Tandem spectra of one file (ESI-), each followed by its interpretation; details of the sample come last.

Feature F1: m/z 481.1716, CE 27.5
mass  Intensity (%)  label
271.098  100  C16H15O4-
241.051  56  C14H9O4-
256.074  43  C15H12O4-•
319.119  19  C17H19O6-
213.056  11  C13H9O3-
136.017  10  C7H4O3-•
151.040  10  C8H7O3-
272.102  6
59.014  3
134.037  3
223.040  3
191.056  3
255.066  3
149.061  2
C23H29O11-; most likely C23H30O11 as [M-H]-. No structure assigned. Class: Stilbenes. Estimated probability 0.92.
Candidates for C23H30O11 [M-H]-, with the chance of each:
  COc1cc(C(CO)C(O)c2ccc(OC3OC(CO)C(O)C(O)C3O)c(OC)c2)ccc1O, p=0.19
  COc1cc(C(O)C(CO)c2ccc(OC3OC(CO)C(O)C(O)C3O)c(OC)c2)ccc1O (in silico), p=0.07
  something else, p=0.74

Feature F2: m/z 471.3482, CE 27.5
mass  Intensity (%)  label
471.348  100  C30H47O4- (precursor)
427.358  12  C29H47O2- (CO2 lost)
453.338  6  C30H45O3- (H2O lost)
428.363  2
407.334  1  C29H43O- (CH2O2 + H2O lost)
411.327  1  C28H43O2- (C2H4O2 lost)
454.341  1
83.050  1  C5H7O-
409.310  1
59.014  1  C2H3O2-
425.341  1
453.282  1
Composition C30H47O4-; not identified further. Estimated probability 1.00.

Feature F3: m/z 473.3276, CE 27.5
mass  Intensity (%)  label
473.328  100  C29H45O5- (precursor)
455.317  40  C29H43O4- (H2O lost)
411.327  39  C28H43O2- (CH2O3 lost)
343.264  10  C23H35O2-
329.249  7  C22H33O2-
412.331  5
327.233  4  C22H31O2-
456.320  4
59.014  4  C2H3O2-
331.248  2
429.338  2  C28H45O3- (CO2 lost)
159.102  2  C8H15O3-
391.300  2
409.310  2
Composition C29H45O5-; not identified further. Estimated probability 0.99.

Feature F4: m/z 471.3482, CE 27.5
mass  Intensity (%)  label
471.349  100  C30H47O4- (precursor)
453.338  14  C30H45O3- (H2O lost)
427.359  9  C29H47O2- (CO2 lost)
454.344  1
428.363  1
409.316  1
59.014  1  C2H3O2-
407.332  1  C29H43O- (CH2O2 + H2O lost)
399.329  1  C27H43O2- (C3H4O2 lost)
411.328  1  C28H43O2- (C2H4O2 lost)
57.035  1
381.318  1
425.344  1
443.319  1
Composition C30H47O4-; not identified further. Estimated probability 1.00.

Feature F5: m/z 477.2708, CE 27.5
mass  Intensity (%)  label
59.014  100  C2H3O2-
417.250  51  C21H37O8- (C2H4O2 lost)
71.014  29  C3H3O2-
101.025  21  C4H5O3-
161.046  20  C6H9O5-
89.024  17  C3H5O3-
113.025  14  C5H5O3-
85.030  12  C4H5O2-
73.030  7  C3H5O2-
179.056  6
119.035  5
83.014  4  C4H3O2-
99.009  3  C4H3O3-
418.252  3
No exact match. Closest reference: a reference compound, CC(O)C=CC1C(C)C(OC2OC(CO)C(O)C(O)C2O)C(O)CC1(C)C ([M+CH3COO]- 449.2392), shifted by +28.0313 (+C2H4). Formula C21H38O8, [M+CH3COO]-. The scaffold is a hypothesis.

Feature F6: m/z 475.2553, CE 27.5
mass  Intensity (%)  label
59.014  100  C2H3O2-
415.234  64  C21H35O8- (C2H4O2 lost)
101.025  30  C4H5O3-
71.014  18  C3H3O2-
161.045  14  C6H9O5-
271.062  10
85.030  9  C4H5O2-
113.025  9  C5H5O3-
73.029  7  C3H5O2-
89.025  5  C3H5O3-
83.014  5  C4H3O2-
61.988  5
416.237  5
151.004  4
Composition C23H39O10-; not identified further. Estimated probability 0.99.

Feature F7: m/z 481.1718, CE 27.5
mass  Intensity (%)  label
93.035  100  C6H5O-
173.046  70  C7H9O5-
449.146  39  C22H25O10- (CH4O lost)
481.171  24  C23H29O11- (precursor)
87.009  19  C3H3O3-
111.045  15  C6H7O2-
67.019  13  C4H3O-
134.038  10  C8H6O2-•
178.027  10
71.014  7  C3H3O2-
60.993  6  CHO3-
135.046  5  C8H7O2-
59.014  5  C2H3O2-
69.035  4  C4H5O-
C23H29O11-; most likely C23H30O11 as [M-H]-. No structure assigned. Class: Organooxygen compounds. Estimated probability 0.95.

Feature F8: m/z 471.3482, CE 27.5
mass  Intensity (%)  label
471.348  100  C30H47O4- (precursor)
407.333  3  C29H43O- (CH2O2 + H2O lost)
339.267  1
407.284  1
Composition C30H47O4-; not identified further. Estimated probability 1.00.

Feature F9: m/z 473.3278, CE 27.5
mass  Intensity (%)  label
473.322  100
429.337  80  C28H45O3- (CO2 lost)
413.306  29  C27H41O3- (C2H4O2 lost)
59.014  13  C2H3O2-
411.328  8  C28H43O2- (CH2O3 lost)
57.035  8  C3H5O-
72.993  8  C2HO3-
430.341  8
409.347  7
343.263  6
455.317  6  C29H43O4- (H2O lost)
427.316  3
414.308  3
60.993  2
Composition C29H45O5-; not identified further. Estimated probability 1.00.

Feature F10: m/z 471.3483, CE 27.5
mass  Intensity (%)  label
471.349  100  C30H47O4- (precursor)
407.332  18  C29H43O- (CH2O2 + H2O lost)
427.359  8  C29H47O2- (CO2 lost)
71.014  4  C3H3O2-
59.014  2  C2H3O2-
408.337  2
399.327  2  C27H43O2- (C3H4O2 lost)
69.891  1
299.223  1  C17H31O4-
397.313  1  C27H41O2- (C3H6O2 lost)
453.338  1  C30H45O3- (H2O lost)
428.361  1
60.993  1
391.302  1
Composition C30H47O4-; not identified further. Class: Prenol lipids. Estimated probability 1.00.

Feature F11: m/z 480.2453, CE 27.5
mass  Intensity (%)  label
61.988  100
421.208  9  C19H33O10- (C2H5NO lost)
59.014  7  C2H3O2-
71.014  5  C3H3O2-
89.024  4  C3H5O3-
101.025  4
191.056  3
149.046  2
The ion is best explained as C21H38NO11-.

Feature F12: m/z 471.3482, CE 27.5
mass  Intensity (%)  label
471.350  100  C30H47O4- (precursor)
453.338  63  C30H45O3- (H2O lost)
441.337  37  C29H45O3- (CH2O lost)
451.323  15
407.332  11
454.342  7
391.301  6  C28H39O- (C2H8O3 lost)
405.317  5  C29H41O- (CH6O3 lost)
97.066  4  C6H9O-
442.341  4
389.286  1
408.337  1
423.292  1
Composition C30H47O4-; not identified further. Estimated probability 1.00.

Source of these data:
Species named by the depositors: Ilex latifolia
Mass spectrometer: Q Exactive
Data set: Reference metabolome of Ilex latifolia, several tissues, redundant spectra removed
